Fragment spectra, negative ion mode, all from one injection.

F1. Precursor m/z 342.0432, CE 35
(194.0424 100) (166.0472 75) (238.0334 42)[C8H9NNaO6- (loss of C3H4O4)] (168.0267 24) (131.0811 22) (111.0073 13)[C3H4NaO3-] (173.1033 13) (145.0974 9) (220.0218 7)[C8H7NNaO5- (loss of C3H6O5)] (192.0270 6)[C7H7NNaO4- (loss of C4H6O6)]
C11H13NNaO10-; most likely C11H15NO10 as [M+Na-2H]-. No structure assigned. Class: Carboxylic acids and derivatives. Another ion of the same compound would help confirm this. Estimated probability 0.93. It comes off at 12.9 min.

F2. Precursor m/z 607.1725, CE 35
(128.0339 100) (96.0076 50) (146.0445 25) (182.0446 25)[C6H6N4O3-•] (285.0722 22)[C11H13N2O7-] (155.0450 15) (226.0349 11) (58.0284 6) (96.9917 2) (102.0546 2)
Ion formula C22H31N4O16-; adduct and structure open. Estimated probability 0.99. It comes off at 9.9 min.
Possible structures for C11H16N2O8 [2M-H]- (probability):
  spaglumic acid, CC(=O)NC(CC(=O)O)C(=O)NC(CCC(=O)O)C(=O)O: 0.30
  CC(=O)NC(CC(=O)NC(CCC(=O)O)C(=O)O)C(=O)O: 0.11
  not listed: 0.59

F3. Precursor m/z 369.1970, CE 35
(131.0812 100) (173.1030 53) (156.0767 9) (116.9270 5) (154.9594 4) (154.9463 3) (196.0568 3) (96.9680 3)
Ion formula C12H26N8NaO4-; adduct and structure open. Another ion of the same compound would help confirm this. Estimated probability 0.98. It comes off at 13.0 min.

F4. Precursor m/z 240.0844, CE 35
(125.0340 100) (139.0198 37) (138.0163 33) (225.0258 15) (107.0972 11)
C9H17NO5, seen as [M+Na-2H]-; assigned to pantothenic acid, CC(C)(CO)C(O)C(=O)NCCC(=O)O. Class: Organooxygen compounds. Another ion of the same compound would help confirm this. Estimated probability 0.90. It comes off at 3.3 min.

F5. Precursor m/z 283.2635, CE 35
(283.2632 100)[precursor] (265.2527 1)[C18H33O- (loss of H2O)] (166.0538 1)
Ion formula C18H35O2-; adduct and structure open. Class: Fatty Acyls. Estimated probability 0.99. It comes off at 2.3 min.

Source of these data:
Organism: Mus musculus
MS platform: Thermo Q Exactive Orbitrap
Study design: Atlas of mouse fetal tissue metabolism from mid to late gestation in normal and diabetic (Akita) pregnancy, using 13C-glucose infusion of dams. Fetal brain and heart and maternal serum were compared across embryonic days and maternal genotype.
Sample metadata: material: fetal brain; health: diabetic pregnancy (hyperglycemic); time: embryonic day 15; genotype: Akita diabetic dam; treatment: 13C-glucose infusion of dam for 3 hours
Title: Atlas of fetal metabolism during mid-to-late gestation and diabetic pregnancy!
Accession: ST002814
